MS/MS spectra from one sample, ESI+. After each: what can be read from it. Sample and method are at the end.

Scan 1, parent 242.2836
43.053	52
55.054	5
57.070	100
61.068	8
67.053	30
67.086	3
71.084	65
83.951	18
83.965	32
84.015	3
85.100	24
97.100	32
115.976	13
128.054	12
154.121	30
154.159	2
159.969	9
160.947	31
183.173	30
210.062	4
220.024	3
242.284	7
The ion is C16H36N+. Estimated probability 1.00. Retention 129 s.
Fragment ions: m/z 43.053 C3H7+ loss of C13H29N; m/z 55.054 C4H7+ loss of C12H29N; m/z 57.070 C4H9+ loss of C12H27N; m/z 71.084 C5H11+ loss of C11H25N; m/z 85.100 C6H13+ loss of C10H23N; m/z 97.100 C7H13+ loss of C9H23N; m/z 242.284 C16H36N+ (precursor)

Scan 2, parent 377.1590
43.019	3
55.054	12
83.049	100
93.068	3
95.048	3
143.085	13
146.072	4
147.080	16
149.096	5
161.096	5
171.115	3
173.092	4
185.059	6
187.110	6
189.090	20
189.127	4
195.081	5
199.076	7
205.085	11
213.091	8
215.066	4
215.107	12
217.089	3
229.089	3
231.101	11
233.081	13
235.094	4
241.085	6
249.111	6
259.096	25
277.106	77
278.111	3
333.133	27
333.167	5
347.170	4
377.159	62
The ion is C20H25O7+. Estimated probability 1.00. Retention 141 s.
Fragment ions: m/z 55.054 C4H7+; m/z 83.049 C5H7O+; m/z 143.085 C11H11+; m/z 147.080 C10H11O+; m/z 149.096 C10H13O+; m/z 161.096 C11H13O+; m/z 185.059 C12H9O2+ loss of C8H16O5; m/z 187.110 C13H15O+ loss of C7H10O6; m/z 189.090 C12H13O2+ loss of C8H12O5; m/z 195.081 C14H11O+ loss of C6H14O6; m/z 199.076 C13H11O2+ loss of C7H14O5; m/z 205.085 C12H13O3+ loss of C8H12O4; m/z 213.091 C14H13O2+ loss of C6H12O5; m/z 215.107 C14H15O2+ loss of C6H10O5; m/z 231.101 C14H15O3+ loss of C6H10O4; m/z 233.081 C13H13O4+ loss of C7H12O3; m/z 241.085 C15H13O3+ loss of C5H12O4; m/z 249.111 C14H17O4+ loss of C6H8O3; m/z 259.096 C15H15O4+ loss of C5H10O3; m/z 277.106 C15H17O5+ loss of C5H8O2; m/z 333.133 C18H21O6+ loss of C2H4O; m/z 333.167 C19H25O5+ loss of CO2; m/z 377.159 C20H25O7+ (precursor)

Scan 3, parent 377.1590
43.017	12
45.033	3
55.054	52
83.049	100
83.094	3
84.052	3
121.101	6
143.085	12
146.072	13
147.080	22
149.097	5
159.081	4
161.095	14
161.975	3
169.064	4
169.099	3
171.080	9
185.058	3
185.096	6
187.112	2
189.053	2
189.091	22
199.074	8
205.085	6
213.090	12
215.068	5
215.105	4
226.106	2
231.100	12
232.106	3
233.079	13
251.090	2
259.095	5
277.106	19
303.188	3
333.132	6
The ion is C20H25O7+. Estimated probability 0.98. Retention 141 s.
Fragment ions: m/z 43.017 C2H3O+; m/z 55.054 C4H7+; m/z 83.049 C5H7O+; m/z 121.101 C9H13+; m/z 143.085 C11H11+; m/z 146.072 C10H10O+•; m/z 147.080 C10H11O+; m/z 149.097 C10H13O+; m/z 161.095 C11H13O+; m/z 171.080 C12H11O+; m/z 185.096 C13H13O+ loss of C7H12O6; m/z 189.091 C12H13O2+ loss of C8H12O5; m/z 199.074 C13H11O2+ loss of C7H14O5; m/z 205.085 C12H13O3+ loss of C8H12O4; m/z 213.090 C14H13O2+ loss of C6H12O5; m/z 215.068 C13H11O3+ loss of C7H14O4; m/z 231.100 C14H15O3+ loss of C6H10O4; m/z 233.079 C13H13O4+ loss of C7H12O3; m/z 259.095 C15H15O4+ loss of C5H10O3; m/z 277.106 C15H17O5+ loss of C5H8O2; m/z 333.132 C18H21O6+ loss of C2H4O

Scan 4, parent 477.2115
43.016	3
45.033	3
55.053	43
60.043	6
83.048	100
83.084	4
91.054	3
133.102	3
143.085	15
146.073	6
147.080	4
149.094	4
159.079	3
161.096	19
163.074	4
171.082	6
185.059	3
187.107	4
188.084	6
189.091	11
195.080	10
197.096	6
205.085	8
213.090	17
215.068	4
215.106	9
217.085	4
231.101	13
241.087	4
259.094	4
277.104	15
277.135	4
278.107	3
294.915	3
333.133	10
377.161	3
Likely formula C25H32O9 ([M+H]+, ion C25H33O9+). Estimated probability 0.92. Retention 143 s.
Fragment ions: m/z 55.053 C4H7+; m/z 83.048 C5H7O+; m/z 143.085 C11H11+; m/z 147.080 C10H11O+; m/z 161.096 C11H13O+; m/z 163.074 C10H11O2+; m/z 189.091 C12H13O2+; m/z 195.080 C14H11O+; m/z 197.096 C14H13O+; m/z 205.085 C12H13O3+; m/z 213.090 C14H13O2+; m/z 215.068 C13H11O3+; m/z 215.106 C14H15O2+; m/z 231.101 C14H15O3+; m/z 259.094 C15H15O4+; m/z 333.133 C18H21O6+ loss of C7H12O3

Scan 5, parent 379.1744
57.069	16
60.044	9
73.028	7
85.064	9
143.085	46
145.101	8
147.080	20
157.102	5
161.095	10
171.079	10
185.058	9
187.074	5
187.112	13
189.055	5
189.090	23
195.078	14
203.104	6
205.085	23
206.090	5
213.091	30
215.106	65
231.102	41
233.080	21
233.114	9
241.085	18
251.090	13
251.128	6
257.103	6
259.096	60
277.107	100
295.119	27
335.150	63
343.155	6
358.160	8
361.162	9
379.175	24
Likely formula C20H26O7 ([M+H]+, ion C20H27O7+). Estimated probability 0.97. Retention 148 s.
Fragment ions: m/z 57.069 C4H9+; m/z 73.028 C3H5O2+; m/z 85.064 C5H9O+; m/z 143.085 C11H11+; m/z 145.101 C11H13+; m/z 147.080 C10H11O+; m/z 157.102 C12H13+; m/z 161.095 C11H13O+; m/z 171.079 C12H11O+; m/z 187.074 C12H11O2+ loss of C8H16O5; m/z 187.112 C13H15O+ loss of C7H12O6; m/z 189.055 C11H9O3+ loss of C9H18O4; m/z 189.090 C12H13O2+ loss of C8H14O5; m/z 205.085 C12H13O3+ loss of C8H14O4; m/z 213.091 C14H13O2+ loss of C6H14O5; m/z 215.106 C14H15O2+ loss of C6H12O5; m/z 231.102 C14H15O3+ loss of C6H12O4; m/z 233.080 C13H13O4+ loss of C7H14O3; m/z 251.090 C13H15O5+ loss of C7H12O2; m/z 251.128 C14H19O4+ loss of C6H8O3; m/z 259.096 C15H15O4+ loss of C5H12O3; m/z 277.107 C15H17O5+ loss of C5H10O2; m/z 295.119 C15H19O6+ loss of C5H8O; m/z 335.150 C18H23O6+ loss of C2H4O; m/z 343.155 C20H23O5+ loss of 2 H2O; m/z 361.162 C20H25O6+ loss of H2O; m/z 379.175 C20H27O7+ (precursor)

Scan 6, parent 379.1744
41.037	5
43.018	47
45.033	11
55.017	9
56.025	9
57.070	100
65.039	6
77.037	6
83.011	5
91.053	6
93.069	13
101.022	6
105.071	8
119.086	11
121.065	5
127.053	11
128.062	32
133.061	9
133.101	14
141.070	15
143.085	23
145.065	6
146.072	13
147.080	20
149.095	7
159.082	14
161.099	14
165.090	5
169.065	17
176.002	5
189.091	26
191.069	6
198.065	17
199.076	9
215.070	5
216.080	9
Likely formula C20H26O7 ([M+H]+, ion C20H27O7+). Estimated probability 0.95. Retention 148 s.
Fragment ions: m/z 43.018 C2H3O+; m/z 45.033 C2H5O+; m/z 55.017 C3H3O+; m/z 57.070 C4H9+; m/z 65.039 C5H5+; m/z 83.011 C4H3O2+; m/z 91.053 C7H7+; m/z 93.069 C7H9+; m/z 101.022 C4H5O3+; m/z 105.071 C8H9+; m/z 119.086 C9H11+; m/z 121.065 C8H9O+; m/z 127.053 C10H7+; m/z 128.062 C10H8+•; m/z 133.101 C10H13+; m/z 141.070 C11H9+; m/z 143.085 C11H11+; m/z 145.065 C10H9O+; m/z 146.072 C10H10O+•; m/z 147.080 C10H11O+; m/z 149.095 C10H13O+; m/z 165.090 C10H13O2+; m/z 169.065 C12H9O+; m/z 189.091 C12H13O2+ loss of C8H14O5; m/z 191.069 C11H11O3+ loss of C9H16O4; m/z 199.076 C13H11O2+ loss of C7H16O5; m/z 215.070 C13H11O3+ loss of C7H16O4

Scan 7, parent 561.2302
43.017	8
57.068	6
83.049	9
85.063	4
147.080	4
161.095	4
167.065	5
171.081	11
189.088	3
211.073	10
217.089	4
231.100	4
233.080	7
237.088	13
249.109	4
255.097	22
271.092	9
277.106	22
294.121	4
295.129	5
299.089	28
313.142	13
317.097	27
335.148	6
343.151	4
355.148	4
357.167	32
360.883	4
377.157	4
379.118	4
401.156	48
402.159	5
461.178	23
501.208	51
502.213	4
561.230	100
Likely formula C27H38O11 ([M+Na]+, ion C27H38NaO11+). Estimated probability 0.97. Retention 149 s.
Candidates for C27H38O11 [M+Na]+, with the chance of each: 18% CC=C(C)C(=O)OC1C(C)=C2C(C1OC(=O)CC(C)C)C(C)(OC(C)=O)CC(O)C1(O)C2OC(=O)C1(C)O; 82% none of these
Fragment ions: m/z 43.017 C2H3O+; m/z 83.049 C5H7O+; m/z 147.080 C10H11O+; m/z 161.095 C11H13O+; m/z 171.081 C12H11O+; m/z 189.088 C10H14NaO2+; m/z 231.100 C14H15O3+; m/z 233.080 C13H13O4+; m/z 237.088 C14H14NaO2+; m/z 249.109 C12H18NaO4+; m/z 255.097 C14H16NaO3+; m/z 271.092 C14H16NaO4+; m/z 295.129 C17H20NaO3+; m/z 317.097 C15H18NaO6+; m/z 355.148 C19H24NaO5+; m/z 379.118 C13H24NaO11+ loss of C14H14; m/z 501.208 C25H34NaO9+ loss of C2H4O2; m/z 561.230 C27H38NaO11+ (precursor)

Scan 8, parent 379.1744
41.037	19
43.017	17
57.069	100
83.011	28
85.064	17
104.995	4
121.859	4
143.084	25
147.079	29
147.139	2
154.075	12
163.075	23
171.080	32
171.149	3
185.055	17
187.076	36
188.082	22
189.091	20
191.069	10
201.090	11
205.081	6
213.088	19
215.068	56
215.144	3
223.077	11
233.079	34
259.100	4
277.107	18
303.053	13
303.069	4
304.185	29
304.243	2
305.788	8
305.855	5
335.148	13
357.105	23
Likely formula C20H26O7 ([M+H]+, ion C20H27O7+). Estimated probability 0.98. Retention 150 s.
Candidates for C20H26O7 [M+H]+, with the chance of each: 20% C=C1C(=O)OC2C1CC(=O)C(C)C(O)(C(=O)C=CC)C2OC(=O)C(C)CC; 80% none of these
Fragment ions: m/z 41.037 C3H5+; m/z 43.017 C2H3O+; m/z 57.069 C4H9+; m/z 85.064 C5H9O+; m/z 143.084 C11H11+; m/z 147.079 C10H11O+; m/z 163.075 C10H11O2+; m/z 171.080 C12H11O+; m/z 187.076 C12H11O2+ loss of C8H16O5; m/z 188.082 C12H12O2+•; m/z 189.091 C12H13O2+ loss of C8H14O5; m/z 191.069 C11H11O3+ loss of C9H16O4; m/z 201.090 C13H13O2+ loss of C7H14O5; m/z 233.079 C13H13O4+ loss of C7H14O3; m/z 277.107 C15H17O5+ loss of C5H10O2; m/z 335.148 C18H23O6+ loss of C2H4O

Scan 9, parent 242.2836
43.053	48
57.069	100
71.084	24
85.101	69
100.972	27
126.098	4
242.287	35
The ion is C16H36N+. Likely class: Organonitrogen compounds. Estimated probability 1.00. Retention 153 s.
Fragment ions: m/z 43.053 C3H7+ loss of C13H29N; m/z 57.069 C4H9+ loss of C12H27N; m/z 71.084 C5H11+ loss of C11H25N; m/z 85.101 C6H13+ loss of C10H23N

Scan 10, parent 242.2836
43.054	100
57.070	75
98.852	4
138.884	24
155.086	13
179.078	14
The ion is C16H36N+. Estimated probability 1.00. Retention 153 s.
Fragment ions: m/z 43.054 C3H7+ loss of C13H29N; m/z 57.070 C4H9+ loss of C12H27N

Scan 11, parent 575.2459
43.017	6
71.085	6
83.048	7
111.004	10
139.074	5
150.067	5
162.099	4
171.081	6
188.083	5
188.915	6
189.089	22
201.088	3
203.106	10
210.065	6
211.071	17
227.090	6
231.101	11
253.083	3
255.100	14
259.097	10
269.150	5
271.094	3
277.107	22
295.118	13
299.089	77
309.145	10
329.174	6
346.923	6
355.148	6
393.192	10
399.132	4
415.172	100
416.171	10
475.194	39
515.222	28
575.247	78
Likely formula C28H40O11 ([M+Na]+, ion C28H40NaO11+). Likely class: Carboxylic acids and derivatives. Estimated probability 0.96. Retention 157 s.
Candidates for C28H40O11 [M+Na]+, with the chance of each: 46% CC=C(C)C(=O)OC1C(C)=C2C(C1OC(=O)CCCCC)C(C)(OC(C)=O)CC(O)C1(O)C2OC(=O)C1(C)O; 54% none of these
Fragment ions: m/z 43.017 C2H3O+; m/z 71.085 C5H11+; m/z 83.048 C5H7O+; m/z 111.004 C3H4NaO3+; m/z 139.074 C6H12NaO2+; m/z 189.089 C10H14NaO2+; m/z 203.106 C13H15O2+; m/z 211.071 C12H12NaO2+; m/z 227.090 C11H15O5+; m/z 231.101 C14H15O3+; m/z 259.097 C15H15O4+; m/z 269.150 C16H22NaO2+; m/z 277.107 C15H17O5+; m/z 295.118 C15H19O6+; m/z 309.145 C18H22NaO3+; m/z 329.174 C20H25O4+; m/z 355.148 C19H24NaO5+; m/z 393.192 C21H29O7+ loss of C7H11NaO4; m/z 515.222 C26H36NaO9+ loss of C2H4O2; m/z 575.247 C28H40NaO11+ (precursor)

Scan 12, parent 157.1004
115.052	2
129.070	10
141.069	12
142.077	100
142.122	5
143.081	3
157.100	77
The ion is C12H13+. Estimated probability 1.00. Retention 161 s.
Fragment ions: m/z 129.070 C10H9+ loss of C2H4; m/z 141.069 C11H9+ loss of CH4; m/z 142.077 C11H10+•; m/z 157.100 C12H13+ (precursor)

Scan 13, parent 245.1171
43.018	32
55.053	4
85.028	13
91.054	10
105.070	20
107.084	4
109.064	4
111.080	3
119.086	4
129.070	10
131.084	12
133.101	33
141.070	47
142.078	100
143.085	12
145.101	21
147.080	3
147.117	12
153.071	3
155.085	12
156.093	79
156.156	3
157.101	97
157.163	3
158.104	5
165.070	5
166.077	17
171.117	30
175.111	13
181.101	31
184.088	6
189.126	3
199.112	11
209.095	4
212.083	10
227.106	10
The ion is C15H17O3+. Estimated probability 1.00. Retention 162 s.
Fragment ions: m/z 43.018 C2H3O+; m/z 85.028 C4H5O2+ loss of C11H12O; m/z 91.054 C7H7+ loss of C8H10O3; m/z 105.070 C8H9+ loss of C7H8O3; m/z 107.084 C8H11+ loss of C7H6O3; m/z 119.086 C9H11+ loss of C6H6O3; m/z 129.070 C10H9+ loss of C5H8O3; m/z 131.084 C10H11+ loss of C5H6O3; m/z 133.101 C10H13+ loss of C5H4O3; m/z 141.070 C11H9+ loss of C4H8O3; m/z 142.078 C11H10+•; m/z 143.085 C11H11+ loss of C4H6O3; m/z 145.101 C11H13+ loss of C4H4O3; m/z 147.117 C11H15+ loss of C4H2O3; m/z 155.085 C12H11+ loss of C3H6O3; m/z 156.093 C12H12+•; m/z 157.101 C12H13+ loss of C3H4O3; m/z 165.070 C13H9+ loss of C2H8O3; m/z 166.077 C13H10+•; m/z 171.117 C13H15+ loss of C2H2O3; m/z 175.111 C12H15O+ loss of C3H2O2; m/z 181.101 C14H13+ loss of CH2O2 + H2O; m/z 199.112 C14H15O+ loss of CH2O2; m/z 227.106 C15H15O2+ loss of H2O

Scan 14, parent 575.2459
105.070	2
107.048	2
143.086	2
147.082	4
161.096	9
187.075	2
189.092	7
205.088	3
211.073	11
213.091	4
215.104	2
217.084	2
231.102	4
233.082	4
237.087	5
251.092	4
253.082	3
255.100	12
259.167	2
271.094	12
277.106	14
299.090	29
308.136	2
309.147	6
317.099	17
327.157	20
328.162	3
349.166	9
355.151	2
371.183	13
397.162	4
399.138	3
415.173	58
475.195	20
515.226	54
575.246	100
Likely formula C28H40O11 ([M+Na]+, ion C28H40NaO11+). Estimated probability 0.97. Retention 164 s.
Candidates for C28H40O11 [M+Na]+, with the chance of each: 38% CC=C(C)C(=O)OC1C(C)=C2C(C1OC(=O)CCCCC)C(C)(OC(C)=O)CC(O)C1(O)C2OC(=O)C1(C)O; 62% none of these
Fragment ions: m/z 161.096 C11H13O+; m/z 187.075 C12H11O2+; m/z 189.092 C12H13O2+; m/z 211.073 C12H12NaO2+; m/z 213.091 C14H13O2+; m/z 231.102 C14H15O3+; m/z 237.087 C14H14NaO2+; m/z 251.092 C13H15O5+; m/z 253.082 C14H14NaO3+; m/z 349.166 C19H25O6+; m/z 397.162 C21H26NaO6+ loss of C7H14O5; m/z 399.138 C20H24NaO7+ loss of C8H16O4; m/z 575.246 C28H40NaO11+ (precursor)

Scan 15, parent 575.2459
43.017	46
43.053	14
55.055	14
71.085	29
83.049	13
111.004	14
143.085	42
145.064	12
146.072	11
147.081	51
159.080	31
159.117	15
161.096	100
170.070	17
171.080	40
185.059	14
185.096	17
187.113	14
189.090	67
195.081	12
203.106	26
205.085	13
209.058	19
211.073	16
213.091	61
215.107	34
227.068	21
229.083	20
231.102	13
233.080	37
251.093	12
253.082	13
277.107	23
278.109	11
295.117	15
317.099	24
Likely formula C28H40O11 ([M+Na]+, ion C28H40NaO11+). Another ion of the same compound would help confirm this. Estimated probability 0.93. Retention 164 s.
Fragment ions: m/z 43.017 C2H3O+; m/z 43.053 C3H7+; m/z 55.055 C4H7+; m/z 71.085 C5H11+; m/z 83.049 C5H7O+; m/z 111.004 C3H4NaO3+; m/z 143.085 C11H11+; m/z 145.064 C10H9O+; m/z 146.072 C10H10O+•; m/z 147.081 C10H11O+; m/z 159.080 C11H11O+; m/z 159.117 C12H15+; m/z 161.096 C11H13O+; m/z 170.070 C10H11NaO+•; m/z 171.080 C12H11O+; m/z 185.059 C12H9O2+; m/z 185.096 C13H13O+; m/z 187.113 C13H15O+; m/z 189.090 C12H13O2+; m/z 195.081 C14H11O+; m/z 203.106 C13H15O2+; m/z 205.085 C12H13O3+; m/z 211.073 C12H12NaO2+; m/z 213.091 C14H13O2+; m/z 215.107 C14H15O2+; m/z 229.083 C12H14NaO3+; m/z 231.102 C14H15O3+; m/z 233.080 C13H13O4+; m/z 253.082 C14H14NaO3+; m/z 277.107 C15H17O5+; m/z 295.117 C15H19O6+

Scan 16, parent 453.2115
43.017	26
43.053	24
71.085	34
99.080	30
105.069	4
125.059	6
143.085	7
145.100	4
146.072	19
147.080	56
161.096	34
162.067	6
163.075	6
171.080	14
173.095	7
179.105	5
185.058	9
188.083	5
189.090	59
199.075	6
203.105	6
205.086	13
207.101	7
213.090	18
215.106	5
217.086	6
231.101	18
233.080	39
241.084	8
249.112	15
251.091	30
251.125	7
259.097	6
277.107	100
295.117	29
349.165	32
Likely formula C23H32O9 ([M+H]+, ion C23H33O9+). Estimated probability 0.94. Retention 165 s.
Fragment ions: m/z 43.017 C2H3O+; m/z 43.053 C3H7+; m/z 71.085 C5H11+; m/z 99.080 C6H11O+; m/z 105.069 C8H9+; m/z 125.059 C7H9O2+; m/z 143.085 C11H11+; m/z 145.100 C11H13+; m/z 146.072 C10H10O+•; m/z 147.080 C10H11O+; m/z 161.096 C11H13O+; m/z 163.075 C10H11O2+; m/z 171.080 C12H11O+; m/z 173.095 C12H13O+; m/z 179.105 C11H15O2+; m/z 185.058 C12H9O2+; m/z 189.090 C12H13O2+; m/z 199.075 C13H11O2+; m/z 203.105 C13H15O2+; m/z 205.086 C12H13O3+; m/z 207.101 C12H15O3+; m/z 213.090 C14H13O2+; m/z 215.106 C14H15O2+; m/z 217.086 C13H13O3+; m/z 231.101 C14H15O3+; m/z 233.080 C13H13O4+; m/z 241.084 C15H13O3+; m/z 249.112 C14H17O4+; m/z 251.091 C13H15O5+; m/z 251.125 C14H19O4+; m/z 259.097 C15H15O4+ loss of C8H18O5; m/z 277.107 C15H17O5+ loss of C8H16O4; m/z 295.117 C15H19O6+ loss of C8H14O3; m/z 349.165 C19H25O6+ loss of C4H8O3

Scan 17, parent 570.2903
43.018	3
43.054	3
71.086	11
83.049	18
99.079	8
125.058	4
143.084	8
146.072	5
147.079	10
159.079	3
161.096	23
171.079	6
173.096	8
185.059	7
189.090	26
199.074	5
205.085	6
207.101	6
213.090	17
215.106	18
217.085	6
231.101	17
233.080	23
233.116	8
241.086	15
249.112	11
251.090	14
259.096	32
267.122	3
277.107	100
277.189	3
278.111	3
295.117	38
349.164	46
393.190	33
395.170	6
Likely formula C28H40O11 ([M+NH4]+, ion C28H44NO11+). Estimated probability 1.00. Retention 166 s.
Candidates for C28H40O11 [M+NH4]+, with the chance of each: 18% CC=C(C)C(=O)OC1C(C)=C2C(C1OC(=O)CCCCC)C(C)(OC(C)=O)CC(O)C1(O)C2OC(=O)C1(C)O; 82% none of these
Fragment ions: m/z 71.086 C5H11+; m/z 83.049 C5H7O+; m/z 99.079 C6H11O+; m/z 143.084 C11H11+; m/z 147.079 C10H11O+; m/z 161.096 C11H13O+; m/z 171.079 C12H11O+; m/z 173.096 C12H13O+; m/z 185.059 C12H9O2+; m/z 189.090 C12H13O2+; m/z 199.074 C13H11O2+; m/z 205.085 C12H13O3+; m/z 207.101 C12H15O3+; m/z 213.090 C14H13O2+; m/z 215.106 C14H15O2+; m/z 217.085 C13H13O3+; m/z 231.101 C14H15O3+; m/z 233.080 C13H13O4+; m/z 233.116 C14H17O3+; m/z 241.086 C15H13O3+; m/z 249.112 C14H17O4+; m/z 251.090 C13H15O5+; m/z 259.096 C15H15O4+; m/z 277.107 C15H17O5+; m/z 295.117 C15H19O6+; m/z 349.164 C19H25O6+; m/z 393.190 C21H29O7+ loss of C7H15NO4; m/z 395.170 C20H27O8+ loss of C8H17NO3

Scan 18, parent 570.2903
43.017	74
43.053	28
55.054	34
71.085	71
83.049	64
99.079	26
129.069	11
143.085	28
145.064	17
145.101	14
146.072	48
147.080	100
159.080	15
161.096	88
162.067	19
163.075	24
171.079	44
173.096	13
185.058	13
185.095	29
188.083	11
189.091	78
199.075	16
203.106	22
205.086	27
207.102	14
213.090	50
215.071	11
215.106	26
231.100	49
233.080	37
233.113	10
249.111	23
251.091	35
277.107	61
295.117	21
Likely formula C28H40O11 ([M+NH4]+, ion C28H44NO11+). Estimated probability 0.99. Retention 166 s.
Candidates for C28H40O11 [M+NH4]+, with the chance of each: 22% CC=C(C)C(=O)OC1C(C)=C2C(C1OC(=O)CCCCC)C(C)(OC(C)=O)CC(O)C1(O)C2OC(=O)C1(C)O; 78% none of these
Fragment ions: m/z 43.017 C2H3O+; m/z 43.053 C3H7+; m/z 55.054 C4H7+; m/z 71.085 C5H11+; m/z 83.049 C5H7O+; m/z 99.079 C6H11O+; m/z 129.069 C10H9+; m/z 143.085 C11H11+; m/z 145.064 C10H9O+; m/z 145.101 C11H13+; m/z 146.072 C10H10O+•; m/z 147.080 C10H11O+; m/z 159.080 C11H11O+; m/z 161.096 C11H13O+; m/z 162.067 C10H10O2+•; m/z 163.075 C10H11O2+; m/z 171.079 C12H11O+; m/z 173.096 C12H13O+; m/z 185.058 C12H9O2+; m/z 185.095 C13H13O+; m/z 188.083 C12H12O2+•; m/z 189.091 C12H13O2+; m/z 199.075 C13H11O2+; m/z 203.106 C13H15O2+; m/z 205.086 C12H13O3+; m/z 207.102 C12H15O3+; m/z 213.090 C14H13O2+; m/z 215.071 C13H11O3+; m/z 215.106 C14H15O2+; m/z 231.100 C14H15O3+; m/z 233.080 C13H13O4+; m/z 249.111 C14H17O4+; m/z 251.091 C13H15O5+; m/z 277.107 C15H17O5+; m/z 295.117 C15H19O6+

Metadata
Organism or sample type: Thapsia garganica
Preparation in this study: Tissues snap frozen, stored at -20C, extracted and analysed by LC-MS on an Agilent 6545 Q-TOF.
Study: Thapsia Chemical Defense
